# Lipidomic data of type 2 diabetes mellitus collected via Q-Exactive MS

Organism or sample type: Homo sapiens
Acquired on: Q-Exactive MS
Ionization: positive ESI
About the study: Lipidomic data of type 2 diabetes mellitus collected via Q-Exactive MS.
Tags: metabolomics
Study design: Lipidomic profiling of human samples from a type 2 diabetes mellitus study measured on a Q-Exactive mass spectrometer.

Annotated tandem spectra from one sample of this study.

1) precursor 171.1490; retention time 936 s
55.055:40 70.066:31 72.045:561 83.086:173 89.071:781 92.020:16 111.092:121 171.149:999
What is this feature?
C9H19N2O+; most likely C9H18N2O as [M+H]+. No structure assigned. Confidence 0.92.
Possible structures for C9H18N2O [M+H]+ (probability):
  3-Cyclohexyl-1,1-dimethylurea, CN(C)C(=O)NC1CCCCC1, p=28%
  something else, p=72%
Annotated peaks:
  55.055 = C4H7+
  72.045 = C3H6NO+
  83.086 = C6H11+
  89.071 = C3H9N2O+
  111.092 = C6H11N2+
  171.149 = C9H19N2O+ precursor

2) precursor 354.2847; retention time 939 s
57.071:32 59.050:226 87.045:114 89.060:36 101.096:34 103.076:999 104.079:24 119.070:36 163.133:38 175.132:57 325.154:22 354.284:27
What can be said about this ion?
C17H40NO6+; most likely C17H36O6 as [M+NH4]+. No structure assigned. Likely class: Organooxygen compounds. Confidence 0.95.
Possible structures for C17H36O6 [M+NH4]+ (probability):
  CCCCOCCOCCOCOCCOCCOCCCC, p=42%
  something else, p=58%
Annotated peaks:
  59.050 = C3H7O+
  87.045 = C4H7O2+
  103.076 = C5H11O2+
  175.132 = C9H19O3+
  354.284 = C17H40NO6+ precursor

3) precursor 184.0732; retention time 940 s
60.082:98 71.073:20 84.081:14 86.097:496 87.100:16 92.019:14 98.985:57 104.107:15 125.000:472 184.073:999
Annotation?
The ion is C5H15NO4P+. Confidence 1.00.
Annotated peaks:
  60.082 = C3H10N+
  86.097 = C5H12N+
  98.985 = H4O4P+
  125.000 = C2H6O4P+
  184.073 = C5H15NO4P+ precursor

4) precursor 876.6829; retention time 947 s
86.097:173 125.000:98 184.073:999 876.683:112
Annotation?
ether phosphatidylcholine; PC O-44:6; C52H94NO7P; [M+H]+.
Annotated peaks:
  86.097 = C5H12N+
  125.000 = C2H6O4P+
  184.073 = C5H15NO4P+
  876.683 = C52H95NO7P+ precursor

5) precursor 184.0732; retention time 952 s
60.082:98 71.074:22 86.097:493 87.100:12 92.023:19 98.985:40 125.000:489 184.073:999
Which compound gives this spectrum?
The ion is C5H15NO4P+. Confidence 1.00.
Annotated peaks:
  60.082 = C3H10N+
  86.097 = C5H12N+
  98.985 = H4O4P+
  125.000 = C2H6O4P+
  184.073 = C5H15NO4P+ precursor

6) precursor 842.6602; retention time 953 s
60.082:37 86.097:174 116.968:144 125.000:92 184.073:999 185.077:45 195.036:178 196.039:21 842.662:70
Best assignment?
phosphatidylcholine; PC 40:2; C48H92NO8P; [M+H]+.
Annotated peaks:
  86.097 = C5H12N+
  125.000 = C2H6O4P+
  184.073 = C5H15NO4P+
  842.662 = C48H93NO8P+ precursor

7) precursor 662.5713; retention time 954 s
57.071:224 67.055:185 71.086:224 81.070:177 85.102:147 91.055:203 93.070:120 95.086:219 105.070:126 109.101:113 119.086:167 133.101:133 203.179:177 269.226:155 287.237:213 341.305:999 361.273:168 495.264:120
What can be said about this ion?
diacylglycerol; DG 18:0_20:4; C41H72O5; [M+NH4]+. Double-bond positions are not determined.
Annotated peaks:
  57.071 = C4H9+
  67.055 = C5H7+
  71.086 = C5H11+
  81.070 = C6H9+
  85.102 = C6H13+
  91.055 = C7H7+
  93.070 = C7H9+
  95.086 = C7H11+
  105.070 = C8H9+
  109.101 = C8H13+
  119.086 = C9H11+
  133.101 = C10H13+
  203.179 = C15H23+
  287.237 = C20H31O+

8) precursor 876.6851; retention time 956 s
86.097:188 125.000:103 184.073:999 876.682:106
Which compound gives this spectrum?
[M+H]+ of PC O-44:6, C52H94NO7P (rule-based lipid annotation).
Annotated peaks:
  86.097 = C5H12N+
  125.000 = C2H6O4P+
  184.073 = C5H15NO4P+
  876.682 = C52H95NO7P+ precursor

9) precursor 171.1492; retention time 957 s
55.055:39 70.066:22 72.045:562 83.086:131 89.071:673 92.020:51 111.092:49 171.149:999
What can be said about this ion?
C9H19N2O+; most likely C9H18N2O as [M+H]+. No structure assigned. Confidence 0.92.
Possible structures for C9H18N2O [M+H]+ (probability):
  3-Cyclohexyl-1,1-dimethylurea, CN(C)C(=O)NC1CCCCC1, p=28%
  something else, p=72%
Annotated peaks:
  55.055 = C4H7+
  72.045 = C3H6NO+
  83.086 = C6H11+
  89.071 = C3H9N2O+
  111.092 = C6H11N2+
  171.149 = C9H19N2O+ precursor

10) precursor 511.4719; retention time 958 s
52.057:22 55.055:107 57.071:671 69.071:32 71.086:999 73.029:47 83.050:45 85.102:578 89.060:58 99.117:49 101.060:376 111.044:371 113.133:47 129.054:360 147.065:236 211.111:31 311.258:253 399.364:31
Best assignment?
The ion is C32H63O4+. Likely class: Fatty Acyls. Confidence 0.98.
Annotated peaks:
  55.055 = C4H7+
  57.071 = C4H9+
  71.086 = C5H11+
  73.029 = C3H5O2+
  83.050 = C5H7O+
  85.102 = C6H13+
  99.117 = C7H15+
  101.060 = C5H9O2+
  111.044 = C6H7O2+
  113.133 = C8H17+
  129.054 = C6H9O3+
  147.065 = C6H11O4+
  311.258 = C19H35O3+

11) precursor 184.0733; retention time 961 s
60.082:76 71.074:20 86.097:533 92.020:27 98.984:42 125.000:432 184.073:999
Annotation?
The ion is C5H15NO4P+. Confidence 1.00.
Annotated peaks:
  60.082 = C3H10N+
  86.097 = C5H12N+
  98.984 = H4O4P+
  125.000 = C2H6O4P+
  184.073 = C5H15NO4P+ precursor

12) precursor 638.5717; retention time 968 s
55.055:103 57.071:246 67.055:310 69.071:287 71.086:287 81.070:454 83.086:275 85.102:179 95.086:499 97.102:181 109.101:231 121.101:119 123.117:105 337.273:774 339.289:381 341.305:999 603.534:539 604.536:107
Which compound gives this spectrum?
Level 3: DG 36:2 | C39H72O5 | [M+NH4]+. Sum composition; the individual chains are not resolved.
Annotated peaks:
  55.055 = C4H7+
  57.071 = C4H9+
  67.055 = C5H7+
  69.071 = C5H9+
  71.086 = C5H11+
  81.070 = C6H9+
  83.086 = C6H11+
  85.102 = C6H13+
  95.086 = C7H11+
  97.102 = C7H13+
  109.101 = C8H13+
  121.101 = C9H13+
  123.117 = C9H15+

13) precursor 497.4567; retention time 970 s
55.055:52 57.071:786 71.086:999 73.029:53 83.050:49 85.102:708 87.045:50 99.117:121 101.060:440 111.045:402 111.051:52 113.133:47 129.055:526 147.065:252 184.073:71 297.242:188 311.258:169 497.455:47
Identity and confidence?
The ion is C31H61O4+. Likely class: Fatty Acyls. Confidence 0.99.
Annotated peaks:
  55.055 = C4H7+
  57.071 = C4H9+
  71.086 = C5H11+
  73.029 = C3H5O2+
  83.050 = C5H7O+
  85.102 = C6H13+
  87.045 = C4H7O2+
  99.117 = C7H15+
  101.060 = C5H9O2+
  111.045 = C6H7O2+
  113.133 = C8H17+
  129.055 = C6H9O3+
  147.065 = C6H11O4+
  311.258 = C19H35O3+
  497.455 = C31H61O4+ precursor

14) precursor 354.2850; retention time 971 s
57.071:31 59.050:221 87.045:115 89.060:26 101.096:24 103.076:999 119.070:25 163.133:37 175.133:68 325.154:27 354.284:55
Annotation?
C17H40NO6+; most likely C17H36O6 as [M+NH4]+. No structure assigned. Likely class: Organooxygen compounds. Confidence 0.95.
Possible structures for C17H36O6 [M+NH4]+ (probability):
  CCCCOCCOCCOCOCCOCCOCCCC, p=42%
  something else, p=58%
Annotated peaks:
  59.050 = C3H7O+
  87.045 = C4H7O2+
  103.076 = C5H11O2+
  175.133 = C9H19O3+
  354.284 = C17H40NO6+ precursor

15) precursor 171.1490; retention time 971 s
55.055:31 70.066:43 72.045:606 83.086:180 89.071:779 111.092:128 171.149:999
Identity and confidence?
C9H19N2O+; most likely C9H18N2O as [M+H]+. No structure assigned. Confidence 0.92.
Possible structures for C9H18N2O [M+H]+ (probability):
  3-Cyclohexyl-1,1-dimethylurea, CN(C)C(=O)NC1CCCCC1, p=28%
  something else, p=72%
Annotated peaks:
  55.055 = C4H7+
  70.066 = C4H8N+
  72.045 = C3H6NO+
  83.086 = C6H11+
  89.071 = C3H9N2O+
  111.092 = C6H11N2+
  171.149 = C9H19N2O+ precursor

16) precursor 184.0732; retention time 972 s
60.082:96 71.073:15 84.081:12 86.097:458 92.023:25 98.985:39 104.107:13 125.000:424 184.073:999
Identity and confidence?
The ion is C5H15NO4P+. May be an in-source fragment. Confidence 1.00.
Annotated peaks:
  60.082 = C3H10N+
  86.097 = C5H12N+
  98.985 = H4O4P+
  125.000 = C2H6O4P+
  184.073 = C5H15NO4P+ precursor

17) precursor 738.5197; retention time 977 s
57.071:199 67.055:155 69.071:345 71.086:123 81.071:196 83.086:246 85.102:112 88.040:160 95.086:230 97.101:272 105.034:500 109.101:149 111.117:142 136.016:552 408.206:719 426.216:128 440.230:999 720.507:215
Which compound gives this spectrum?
Ion C37H66F2N9O4+; neutral C37H65F2N9O4, RDBE 9; structure open.
Annotated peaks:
  57.071 = C4H9+
  67.055 = C5H7+
  69.071 = C5H9+
  71.086 = C5H11+
  81.071 = C6H9+
  83.086 = C6H11+
  85.102 = C6H13+
  88.040 = C3H6NO2+
  95.086 = C7H11+
  97.101 = C7H13+
  105.034 = C7H5O+
  109.101 = C8H13+
  111.117 = C8H15+
  408.206 = C19H27FN5O4+
  426.216 = C17H27FN8O4+•
  440.230 = C18H29FN8O4+•

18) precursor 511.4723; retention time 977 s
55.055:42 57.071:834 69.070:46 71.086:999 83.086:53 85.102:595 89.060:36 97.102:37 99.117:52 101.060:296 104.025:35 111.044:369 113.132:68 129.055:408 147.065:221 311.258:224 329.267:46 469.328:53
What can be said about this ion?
The ion is C32H63O4+. Likely class: Fatty Acyls. Confidence 0.99.
Annotated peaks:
  55.055 = C4H7+
  57.071 = C4H9+
  69.070 = C5H9+
  71.086 = C5H11+
  83.086 = C6H11+
  85.102 = C6H13+
  99.117 = C7H15+
  101.060 = C5H9O2+
  111.044 = C6H7O2+
  113.132 = C8H17+
  129.055 = C6H9O3+
  147.065 = C6H11O4+
  311.258 = C19H35O3+

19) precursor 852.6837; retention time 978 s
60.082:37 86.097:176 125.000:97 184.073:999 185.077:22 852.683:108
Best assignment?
ether phosphatidylcholine; PC O-42:4; C50H94NO7P; [M+H]+.
Annotated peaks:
  86.097 = C5H12N+
  125.000 = C2H6O4P+
  184.073 = C5H15NO4P+
  852.683 = C50H95NO7P+ precursor

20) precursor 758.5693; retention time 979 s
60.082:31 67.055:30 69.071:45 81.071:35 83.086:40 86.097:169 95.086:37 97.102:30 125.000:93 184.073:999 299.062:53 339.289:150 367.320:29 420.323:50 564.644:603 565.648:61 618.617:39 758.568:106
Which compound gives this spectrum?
[M+H]+ of PC 34:2, C42H80NO8P (rule-based lipid annotation).
Annotated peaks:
  69.071 = C5H9+
  86.097 = C5H12N+
  125.000 = C2H6O4P+
  184.073 = C5H15NO4P+
  758.568 = C42H81NO8P+ precursor

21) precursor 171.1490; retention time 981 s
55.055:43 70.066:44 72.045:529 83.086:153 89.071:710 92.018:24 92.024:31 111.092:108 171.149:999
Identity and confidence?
C9H19N2O+; most likely C9H18N2O as [M+H]+. No structure assigned. Confidence 0.92.
Possible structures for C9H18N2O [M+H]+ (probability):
  3-Cyclohexyl-1,1-dimethylurea, CN(C)C(=O)NC1CCCCC1, p=28%
  something else, p=72%
Annotated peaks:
  55.055 = C4H7+
  70.066 = C4H8N+
  72.045 = C3H6NO+
  83.086 = C6H11+
  89.071 = C3H9N2O+
  111.092 = C6H11N2+
  171.149 = C9H19N2O+ precursor

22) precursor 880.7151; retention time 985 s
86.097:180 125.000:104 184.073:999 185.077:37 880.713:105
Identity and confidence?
Lipid: PC O-44:4 (C52H98NO7P, [M+H]+). Only the total of carbons and double bonds is known.
Annotated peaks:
  86.097 = C5H12N+
  125.000 = C2H6O4P+
  184.073 = C5H15NO4P+
  880.713 = C52H99NO7P+ precursor

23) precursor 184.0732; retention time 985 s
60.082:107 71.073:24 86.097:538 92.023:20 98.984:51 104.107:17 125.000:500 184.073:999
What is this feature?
The ion is C5H15NO4P+. Confidence 1.00.
Annotated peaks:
  60.082 = C3H10N+
  86.097 = C5H12N+
  98.984 = H4O4P+
  125.000 = C2H6O4P+
  184.073 = C5H15NO4P+ precursor

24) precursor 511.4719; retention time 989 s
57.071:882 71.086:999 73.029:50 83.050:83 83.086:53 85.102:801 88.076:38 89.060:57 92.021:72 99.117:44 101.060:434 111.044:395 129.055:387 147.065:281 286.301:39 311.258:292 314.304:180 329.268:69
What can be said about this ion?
The ion is C32H63O4+. Likely class: Fatty Acyls. Confidence 0.99.
Annotated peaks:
  57.071 = C4H9+
  71.086 = C5H11+
  73.029 = C3H5O2+
  83.050 = C5H7O+
  83.086 = C6H11+
  85.102 = C6H13+
  99.117 = C7H15+
  101.060 = C5H9O2+
  111.044 = C6H7O2+
  129.055 = C6H9O3+
  147.065 = C6H11O4+
  311.258 = C19H35O3+

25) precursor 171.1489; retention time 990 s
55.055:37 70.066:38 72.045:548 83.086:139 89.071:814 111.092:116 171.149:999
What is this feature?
C9H19N2O+; most likely C9H18N2O as [M+H]+. No structure assigned. Confidence 0.92.
Possible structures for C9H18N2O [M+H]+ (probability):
  3-Cyclohexyl-1,1-dimethylurea, CN(C)C(=O)NC1CCCCC1, p=28%
  something else, p=72%
Annotated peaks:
  55.055 = C4H7+
  70.066 = C4H8N+
  72.045 = C3H6NO+
  83.086 = C6H11+
  89.071 = C3H9N2O+
  111.092 = C6H11N2+
  171.149 = C9H19N2O+ precursor

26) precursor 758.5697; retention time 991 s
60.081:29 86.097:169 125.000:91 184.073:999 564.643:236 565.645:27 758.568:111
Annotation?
phosphatidylcholine; PC 34:2; C42H80NO8P; [M+H]+.
Annotated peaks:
  86.097 = C5H12N+
  125.000 = C2H6O4P+
  184.073 = C5H15NO4P+
  758.568 = C42H81NO8P+ precursor

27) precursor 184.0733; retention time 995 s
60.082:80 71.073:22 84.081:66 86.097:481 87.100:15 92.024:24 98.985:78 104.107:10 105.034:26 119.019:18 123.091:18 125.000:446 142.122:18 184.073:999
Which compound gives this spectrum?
The ion is C5H15NO4P+. Confidence 1.00.
Annotated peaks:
  60.082 = C3H10N+
  84.081 = C5H10N+
  86.097 = C5H12N+
  98.985 = H4O4P+
  125.000 = C2H6O4P+
  184.073 = C5H15NO4P+ precursor

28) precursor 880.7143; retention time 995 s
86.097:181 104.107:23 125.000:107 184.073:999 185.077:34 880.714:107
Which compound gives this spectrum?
ether phosphatidylcholine; PC O-44:4; C52H98NO7P; [M+H]+.
Annotated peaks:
  86.097 = C5H12N+
  125.000 = C2H6O4P+
  184.073 = C5H15NO4P+
  880.714 = C52H99NO7P+ precursor

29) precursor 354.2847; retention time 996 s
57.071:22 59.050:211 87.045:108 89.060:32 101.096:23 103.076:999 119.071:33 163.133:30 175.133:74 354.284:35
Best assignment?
C17H40NO6+; most likely C17H36O6 as [M+NH4]+. No structure assigned. Likely class: Organooxygen compounds. Confidence 0.95.
Possible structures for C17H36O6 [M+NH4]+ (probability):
  CCCCOCCOCCOCOCCOCCOCCCC, p=42%
  something else, p=58%
Annotated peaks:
  59.050 = C3H7O+
  87.045 = C4H7O2+
  103.076 = C5H11O2+
  175.133 = C9H19O3+
  354.284 = C17H40NO6+ precursor
